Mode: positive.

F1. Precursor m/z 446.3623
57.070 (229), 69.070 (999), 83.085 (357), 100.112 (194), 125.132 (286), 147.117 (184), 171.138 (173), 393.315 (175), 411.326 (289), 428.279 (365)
Ion C28H48NO3+, likely [M+NH4]+ of C28H44O3; structure open. Retention time: 8.1 min.
Chance of each structure for C28H44O3 [M+NH4]+: 0.30 Ergosterol peroxide, CC(C)C(C)C=CC(C)C1CCC2C1(C)CCC1C23C=CC2(CC(O)CCC12C)OO3; 0.70 other
Annotated peaks: 57.070 = C4H9+; 69.070 = C5H9+; 83.085 = C6H11+; 125.132 = C9H17+; 147.117 = C11H15+; 171.138 = C10H19O2+; 393.315 = C28H41O+ (loss of 2 H2O + NH3); 411.326 = C28H43O2+ (loss of H2O + NH3)

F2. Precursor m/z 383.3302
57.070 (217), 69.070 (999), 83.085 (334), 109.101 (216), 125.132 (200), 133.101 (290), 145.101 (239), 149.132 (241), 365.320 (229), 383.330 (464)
Composition C27H43O+; not identified further. Retention time: 8.1 min.
Annotated peaks: 57.070 = C4H9+; 69.070 = C5H9+; 83.085 = C6H11+; 109.101 = C8H13+; 125.132 = C9H17+; 133.101 = C10H13+; 145.101 = C11H13+; 149.132 = C11H17+; 365.320 = C27H41+ (loss of H2O); 383.330 = C27H43O+ precursor

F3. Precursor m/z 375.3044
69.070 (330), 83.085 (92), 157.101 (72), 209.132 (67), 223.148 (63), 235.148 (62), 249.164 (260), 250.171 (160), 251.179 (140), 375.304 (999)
Composition C28H39+; not identified further. Retention time: 8.1 min.
Annotated peaks: 69.070 = C5H9+; 83.085 = C6H11+; 157.101 = C12H13+; 209.132 = C16H17+ (loss of C12H22); 223.148 = C17H19+ (loss of C11H20); 235.148 = C18H19+ (loss of C10H20); 249.164 = C19H21+ (loss of C9H18); 250.171 = C19H22+•; 251.179 = C19H23+ (loss of C9H16); 375.304 = C28H39+ precursor

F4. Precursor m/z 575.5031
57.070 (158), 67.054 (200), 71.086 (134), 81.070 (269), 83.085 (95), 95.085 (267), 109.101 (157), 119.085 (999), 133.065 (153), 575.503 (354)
Best ion formula, uncertain: C37H67O4+. Retention time: 8.1 min.
Annotated peaks: 57.070 = C4H9+; 67.054 = C5H7+; 71.086 = C5H11+; 81.070 = C6H9+; 83.085 = C6H11+; 95.085 = C7H11+; 109.101 = C8H13+; 119.085 = C9H11+; 133.065 = C9H9O+; 575.503 = C37H67O4+ precursor

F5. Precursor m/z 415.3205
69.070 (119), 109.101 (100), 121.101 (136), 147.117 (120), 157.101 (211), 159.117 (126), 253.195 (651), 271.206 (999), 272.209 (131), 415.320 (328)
C27H42O3, seen as [M+H]+. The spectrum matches diosgenin, CC1CCC2(OC1)OC1CC3C4CC=C5CC(O)CCC5(C)C4CCC3(C)C1C2C (MSI level 2). Retention time: 8.2 min.
Annotated peaks: 109.101 = C8H13+; 121.101 = C9H13+; 147.117 = C11H15+; 157.101 = C12H13+; 159.117 = C12H15+; 253.195 = C19H25+ (loss of C8H18O3); 271.206 = C19H27O+ (loss of C8H16O2); 415.320 = C27H43O3+ precursor

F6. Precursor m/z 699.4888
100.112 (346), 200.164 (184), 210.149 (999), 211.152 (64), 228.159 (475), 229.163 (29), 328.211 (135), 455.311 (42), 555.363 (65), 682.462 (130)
[M+NH4]+ of Enniatin A (C36H63N3O9); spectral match. CCC(C)C1C(=O)OC(C(C)C)C(=O)N(C)C(C(C)CC)C(=O)OC(C(C)C)C(=O)N(C)C(C(C)CC)C(=O)OC(C(C)C)C(=O)N1C Stereochemistry is not determined. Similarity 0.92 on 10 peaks. Retention time: 8.3 min.
Annotated peaks: 100.112 = C6H14N+; 200.164 = C11H22NO2+; 210.149 = C12H20NO2+; 228.159 = C12H22NO3+; 328.211 = C17H30NO5+; 455.311 = C24H43N2O6+; 555.363 = C29H51N2O8+ (loss of C7H16N2O); 682.462 = C36H64N3O9+ (loss of NH3)

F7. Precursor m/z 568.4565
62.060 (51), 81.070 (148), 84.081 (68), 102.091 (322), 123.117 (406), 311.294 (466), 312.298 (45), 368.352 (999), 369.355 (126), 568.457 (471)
Ion C33H62NO6+, likely [M+H]+ of C33H61NO6; structure open. Class: Fatty Acyls. Retention time: 8.3 min.
Chance of each structure for C33H61NO6 [M+H]+: 0.22 CCCCCCCCCCCCCCCCCC(=O)OCCN1C(C)(C)CC(OC(=O)CCC(=O)O)CC1(C)C (in silico); 0.78 other
Annotated peaks: 62.060 = C2H8NO+; 81.070 = C6H9+; 84.081 = C5H10N+; 102.091 = C5H12NO+; 123.117 = C9H15+; 311.294 = C20H39O2+; 368.352 = C23H46NO2+; 568.457 = C33H62NO6+ precursor

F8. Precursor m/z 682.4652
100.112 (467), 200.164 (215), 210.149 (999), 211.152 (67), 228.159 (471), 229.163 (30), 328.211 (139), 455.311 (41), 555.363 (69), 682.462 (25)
Enniatin A, C36H63N3O9, [M+H]+, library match (level 2). SMILES CCC(C)C1C(=O)OC(C(C)C)C(=O)N(C)C(C(C)CC)C(=O)OC(C(C)C)C(=O)N(C)C(C(C)CC)C(=O)OC(C(C)C)C(=O)N1C No standard was run, so an isomer is possible. Retention time: 8.3 min.
Annotated peaks: 100.112 = C6H14N+; 200.164 = C11H22NO2+; 210.149 = C12H20NO2+; 228.159 = C12H22NO3+; 328.211 = C17H30NO5+; 455.311 = C24H43N2O6+; 555.363 = C29H51N2O8+ (loss of C7H13NO); 682.462 = C36H64N3O9+ precursor

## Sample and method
Organism: Alternaria
Mass spectrometer: Q Exactive
Study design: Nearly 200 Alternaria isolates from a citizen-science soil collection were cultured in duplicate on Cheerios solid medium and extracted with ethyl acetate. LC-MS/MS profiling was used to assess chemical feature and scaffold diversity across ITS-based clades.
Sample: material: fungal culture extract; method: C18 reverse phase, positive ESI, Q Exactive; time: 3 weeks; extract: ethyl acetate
Data set: Chemical and Genetic Fungal Diversity
Repository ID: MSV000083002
